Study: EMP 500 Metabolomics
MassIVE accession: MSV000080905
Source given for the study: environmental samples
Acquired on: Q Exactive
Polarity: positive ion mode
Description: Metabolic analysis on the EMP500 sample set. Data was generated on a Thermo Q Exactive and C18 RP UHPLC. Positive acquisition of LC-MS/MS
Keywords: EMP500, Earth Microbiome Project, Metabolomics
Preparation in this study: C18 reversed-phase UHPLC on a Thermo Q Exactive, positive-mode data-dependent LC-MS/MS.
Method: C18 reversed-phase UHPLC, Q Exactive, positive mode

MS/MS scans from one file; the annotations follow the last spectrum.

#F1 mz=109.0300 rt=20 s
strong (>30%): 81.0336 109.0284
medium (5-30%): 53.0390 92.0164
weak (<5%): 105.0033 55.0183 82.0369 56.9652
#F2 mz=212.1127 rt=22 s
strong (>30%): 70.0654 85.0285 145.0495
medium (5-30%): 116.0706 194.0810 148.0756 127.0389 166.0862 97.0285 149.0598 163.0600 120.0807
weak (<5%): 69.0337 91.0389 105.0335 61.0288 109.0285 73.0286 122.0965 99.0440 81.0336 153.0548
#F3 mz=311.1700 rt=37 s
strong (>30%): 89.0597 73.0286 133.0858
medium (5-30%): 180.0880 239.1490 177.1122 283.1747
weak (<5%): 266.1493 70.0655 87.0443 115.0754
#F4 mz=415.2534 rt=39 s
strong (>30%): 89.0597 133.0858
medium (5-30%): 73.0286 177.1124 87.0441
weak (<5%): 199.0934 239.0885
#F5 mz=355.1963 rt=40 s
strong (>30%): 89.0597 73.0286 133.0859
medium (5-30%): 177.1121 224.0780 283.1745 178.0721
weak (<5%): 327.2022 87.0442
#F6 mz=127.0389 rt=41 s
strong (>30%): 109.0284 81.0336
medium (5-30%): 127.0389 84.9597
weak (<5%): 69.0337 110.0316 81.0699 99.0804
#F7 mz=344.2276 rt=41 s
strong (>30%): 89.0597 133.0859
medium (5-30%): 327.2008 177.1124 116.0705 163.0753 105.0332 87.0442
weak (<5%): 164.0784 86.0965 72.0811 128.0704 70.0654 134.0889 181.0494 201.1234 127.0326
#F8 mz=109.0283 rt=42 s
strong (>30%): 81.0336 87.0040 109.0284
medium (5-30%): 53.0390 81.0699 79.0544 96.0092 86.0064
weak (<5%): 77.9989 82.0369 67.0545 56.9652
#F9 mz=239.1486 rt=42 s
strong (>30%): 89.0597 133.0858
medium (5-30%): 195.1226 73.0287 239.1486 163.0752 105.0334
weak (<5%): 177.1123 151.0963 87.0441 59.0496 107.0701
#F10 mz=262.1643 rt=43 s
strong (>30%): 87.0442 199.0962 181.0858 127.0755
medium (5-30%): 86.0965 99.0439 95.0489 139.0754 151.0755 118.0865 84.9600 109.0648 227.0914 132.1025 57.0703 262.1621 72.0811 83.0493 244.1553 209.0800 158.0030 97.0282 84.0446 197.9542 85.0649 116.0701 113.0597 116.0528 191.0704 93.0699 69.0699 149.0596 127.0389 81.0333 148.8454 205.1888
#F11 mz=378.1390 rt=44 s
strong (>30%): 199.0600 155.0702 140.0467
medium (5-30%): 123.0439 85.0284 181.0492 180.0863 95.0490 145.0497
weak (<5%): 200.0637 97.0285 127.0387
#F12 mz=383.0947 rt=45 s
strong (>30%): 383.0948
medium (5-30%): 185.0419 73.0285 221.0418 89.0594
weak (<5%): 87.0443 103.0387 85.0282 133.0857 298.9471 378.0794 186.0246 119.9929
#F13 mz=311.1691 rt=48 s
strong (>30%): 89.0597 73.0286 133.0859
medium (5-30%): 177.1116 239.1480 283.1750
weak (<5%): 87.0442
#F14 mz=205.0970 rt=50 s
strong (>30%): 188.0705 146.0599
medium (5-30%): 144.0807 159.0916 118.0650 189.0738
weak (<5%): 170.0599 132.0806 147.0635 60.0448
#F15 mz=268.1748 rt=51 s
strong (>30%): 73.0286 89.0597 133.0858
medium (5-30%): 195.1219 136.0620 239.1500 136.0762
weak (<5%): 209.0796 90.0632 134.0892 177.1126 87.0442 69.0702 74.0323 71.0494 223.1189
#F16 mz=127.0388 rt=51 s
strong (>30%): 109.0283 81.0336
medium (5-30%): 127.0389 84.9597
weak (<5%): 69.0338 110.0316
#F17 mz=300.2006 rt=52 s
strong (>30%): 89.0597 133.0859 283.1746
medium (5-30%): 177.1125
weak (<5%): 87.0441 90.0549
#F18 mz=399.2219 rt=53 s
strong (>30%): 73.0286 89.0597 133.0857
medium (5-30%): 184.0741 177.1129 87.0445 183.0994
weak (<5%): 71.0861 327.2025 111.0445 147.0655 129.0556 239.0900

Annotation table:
F1 (109.0300): Ion formula C6H5O2+; adduct and structure open.
Peak assignments: 53.0390: C4H5+ loss of C2O2; 81.0336: C5H5O+ loss of CO; 109.0284: C6H5O2+ (precursor)
Candidates for C6H4O2 [M+H]+, with the chance of each: 9% 1,2-Benzoquinone, O=C1C=CC=CC1=O; 4% 5-oxocyclopenta-1,3-diene-1-carbaldehyde, O=CC1=CC=CC1=O; 87% not listed
F2 (212.1127): Ion formula C7H18NO6+; adduct and structure open.
Peak assignments: 69.0337: C4H5O+; 85.0285: C4H5O2+; 91.0389: C3H7O3+; 97.0285: C5H5O2+; 105.0335: C7H5O+; 127.0389: C6H7O3+ loss of CH11NO3; 145.0495: C6H9O4+ loss of CH9NO2; 163.0600: C6H11O5+ loss of CH7NO
F3 (311.1700): C13H27O8+; most likely C13H26O8 as [M+H]+. No structure assigned.
Peak assignments: 73.0286: C3H5O2+; 87.0443: C4H7O2+; 89.0597: C4H9O2+; 133.0858: C6H13O3+; 177.1122: C8H17O4+; 239.1490: C10H23O6+ loss of C3H4O2; 283.1747: C12H27O7+ loss of CO
Candidates for C13H26O8 [M+H]+, with the chance of each: 58% O=COCCOCCOCCOCCOCCOCCO; 3% O=C(O)CCOCCOCCOCCOCCOCCO; 39% not listed
F4 (415.2534): Level 3: C18H38O10 | [M+H]+ | Nonaethylene glycol or isomer | OCCOCCOCCOCCOCCOCCOCCOCCOCCO. Compound class: Organooxygen compounds.
Peak assignments: 87.0441: C4H7O2+; 89.0597: C4H9O2+; 133.0858: C6H13O3+; 177.1124: C8H17O4+
F5 (355.1963): C15H31O9+; most likely C15H30O9 as [M+H]+. No structure assigned. Class: Carboxylic acids and derivatives.
Peak assignments: 73.0286: C3H5O2+; 89.0597: C4H9O2+; 133.0859: C6H13O3+; 177.1121: C8H17O4+; 283.1745: C12H27O7+ loss of C3H4O2
Candidates for C15H30O9 [M+H]+, with the chance of each: 22% O=COCCOCCOCCOCCOCCOCCOCCO (in silico); 78% not listed
F6 (127.0389): Ion formula C6H7O3+; adduct and structure open.
Peak assignments: 69.0337: C4H5O+ loss of C2H2O2; 81.0336: C5H5O+ loss of CH2O2; 109.0284: C6H5O2+ loss of H2O; 127.0389: C6H7O3+ (precursor)
F7 (344.2276): heptaethylene glycol, OCCOCCOCCOCCOCCOCCOCCO; C14H30O8, [M+NH4]+. No standard was run.
Peak assignments: 87.0442: C4H7O2+; 89.0597: C4H9O2+ (piece *CCOCCO); 105.0332: C7H5O+; 133.0859: C6H13O3+ (piece *CCOCCOCCO); 163.0753: C10H11O2+; 177.1124: C8H17O4+ (piece *CCOCCOCCOCCO); 327.2008: C14H31O8+ loss of NH3
Candidates for C14H30O8 [M+NH4]+, with the chance of each: 93% heptaethylene glycol, OCCOCCOCCOCCOCCOCCOCCO; 7% not listed
F8 (109.0283): Ion formula C6H5O2+; adduct and structure open.
Peak assignments: 53.0390: C4H5+ loss of C2O2; 81.0336: C5H5O+ loss of CO; 109.0284: C6H5O2+ (precursor)
Candidates, with the chance of each: 27% 1,4-benzoquinone, O=C1C=CC(=O)C=C1 as [M+H]+; 10% 5-Hydroxymethyl-2-furancarboxaldehyde, O=Cc1ccc(CO)o1 as [M+H-H2O]+; 6% 1,2-Benzoquinone, O=C1C=CC=CC1=O as [M+H]+; 57% not listed
F9 (239.1486): Ion formula C10H23O6+; adduct and structure open. Class: Organooxygen compounds.
Peak assignments: 73.0287: C3H5O2+; 89.0597: C4H9O2+; 105.0334: C7H5O+; 133.0858: C6H13O3+; 151.0963: C6H15O4+ loss of C4H8O2; 177.1123: C8H17O4+ loss of C2H6O2; 195.1226: C8H19O5+ loss of C2H4O; 239.1486: C10H23O6+ (precursor)
F10 (262.1643): Ion formula C12H24NO5+; adduct and structure open.
Peak assignments: 57.0703: C4H9+; 69.0699: C5H9+; 81.0333: C5H5O+; 83.0493: C5H7O+; 85.0649: C5H9O+; 87.0442: C4H7O2+; 93.0699: C7H9+; 95.0489: C6H7O+; 97.0282: C5H5O2+; 99.0439: C5H7O2+; 109.0648: C7H9O+; 113.0597: C6H9O2+; 127.0389: C6H7O3+; 127.0755: C7H11O2+; 139.0754: C8H11O2+; 149.0596: C9H9O2+; 151.0755: C9H11O2+; 181.0858: C10H13O3+ loss of C2H11NO2; 199.0962: C10H15O4+ loss of C2H9NO; 244.1553: C12H22NO4+ loss of H2O; 262.1621: C12H24NO5+ (precursor)
F11 (378.1390): [M+NH4]+ of C15H20O10: Glucosyringic acid, COc1cc(C(=O)O)cc(OC)c1OC1OC(CO)C(O)C(O)C1O, or an isomer much like it. Class: Tannins.
Peak assignments: 85.0284: C4H5O2+; 95.0490: C6H7O+; 97.0285: C5H5O2+; 123.0439: C7H7O2+; 140.0467: C7H8O3+•; 145.0497: C6H9O4+; 155.0702: C8H11O3+; 180.0863: C6H14NO5+; 181.0492: C9H9O4+; 199.0600: C9H11O5+
Candidates for C15H20O10 [M+NH4]+, with the chance of each: 40% Glucosyringic acid, COc1cc(C(=O)O)cc(OC)c1OC1OC(CO)C(O)C(O)C1O; 12% Benzoic acid + 1O, 2MeO, O-Hex, COc1cc(C(=O)OC2OC(CO)C(O)C(O)C2O)cc(OC)c1O; 48% not listed
F12 (383.0947): C15H20NaO10+; most likely C15H20O10 as [M+Na]+. No structure assigned.
Peak assignments: 73.0285: C3H5O2+; 85.0282: C4H5O2+; 87.0443: C4H7O2+; 89.0594: C4H9O2+; 103.0387: C4H7O3+; 133.0857: C6H13O3+; 185.0419: C6H10NaO5+; 221.0418: C9H10NaO5+; 383.0948: C15H20NaO10+ (precursor)
Candidates for C15H20O10 [M+Na]+, with the chance of each: 4% Benzoic acid + 1O, 2MeO, O-Hex, COc1cc(C(=O)OC2OC(CO)C(O)C(O)C2O)cc(OC)c1O; 4% Glucosyringic acid, COc1cc(C(=O)O)cc(OC)c1OC1OC(CO)C(O)C(O)C1O; 3% COc1cc(C(=O)OC2OC(CO)C(O)C(O)C2O)cc(O)c1OC; 89% not listed
F13 (311.1691): C13H27O8+; most likely C13H26O8 as [M+H]+. No structure assigned. Class: Carboxylic acids and derivatives.
Peak assignments: 73.0286: C3H5O2+; 89.0597: C4H9O2+; 133.0859: C6H13O3+; 177.1116: C8H17O4+; 239.1480: C10H23O6+ loss of C3H4O2; 283.1750: C12H27O7+ loss of CO
Candidates for C13H26O8 [M+H]+, with the chance of each: 58% O=COCCOCCOCCOCCOCCOCCO; 3% O=C(O)CCOCCOCCOCCOCCOCCO; 39% not listed
F14 (205.0970): Tryptophan, C11H12N2O2, [M+H]+, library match (level 2). SMILES NC(Cc1c[nH]c2ccccc12)C(=O)O Could also be O=C(O)CNCc1c[nH]c2ccccc12. (Organoheterocyclic compounds > Indoles and derivatives).
Peak assignments: 118.0650: C8H8N+ loss of C3H5NO2; 132.0806: C9H10N+ loss of C2H3NO2; 144.0807: C10H10N+ loss of CH3NO2; 146.0599: C9H8NO+ loss of C2H5NO; 159.0916: C10H11N2+ loss of CH2O2; 170.0599: C11H8NO+ loss of H2O + NH3; 188.0705: C11H10NO2+ loss of NH3
F15 (268.1748): C11H26NO6+; most likely C11H22O6 as [M+NH4]+. No structure assigned.
Peak assignments: 73.0286: C3H5O2+; 89.0597: C4H9O2+; 133.0858: C6H13O3+; 195.1219: C8H19O5+ loss of C3H7NO
Candidates for C11H22O6 [M+NH4]+, with the chance of each: 10% CCOCCOCCOCCOCCOC=O (in silico); 9% 3-[2-[2-[2-(2-hydroxyethoxy)ethoxy]ethoxy]ethoxy]propanal, O=CCCOCCOCCOCCOCCO; 4% 2-[2-[2-[2-(oxiran-2-ylmethoxy)ethoxy]ethoxy]ethoxy]ethanol, OCCOCCOCCOCCOCC1CO1; 77% not listed
F16 (127.0388): Ion formula C6H7O3+; adduct and structure open.
Peak assignments: 69.0338: C4H5O+ loss of C2H2O2; 81.0336: C5H5O+ loss of CH2O2; 109.0283: C6H5O2+ loss of H2O; 127.0389: C6H7O3+ (precursor)
F17 (300.2006): Hexaethylene glycol, OCCOCCOCCOCCOCCOCCO; C12H26O7, [M+NH4]+. No standard was run. Class: Organooxygen compounds.
Peak assignments: 87.0441: C4H7O2+; 89.0597: C4H9O2+ (piece *CCOCCO); 133.0859: C6H13O3+ (piece *CCOCCOCCO); 283.1746: C12H27O7+ loss of NH3
Candidates for C12H26O7 [M+NH4]+, with the chance of each: 94% Hexaethylene glycol, OCCOCCOCCOCCOCCOCCO; 6% not listed
F18 (399.2219): C17H35O10+; most likely C17H34O10 as [M+H]+. No structure assigned.
Peak assignments: 73.0286: C3H5O2+; 87.0445: C4H7O2+; 89.0597: C4H9O2+; 133.0857: C6H13O3+; 177.1129: C8H17O4+
Candidates for C17H34O10 [M+H]+, with the chance of each: 17% O=COCCOCCOCCOCCOCCOCCOCCOCCO (in silico); 15% O=C(O)CCOCCOCCOCCOCCOCCOCCOCCO; 68% not listed
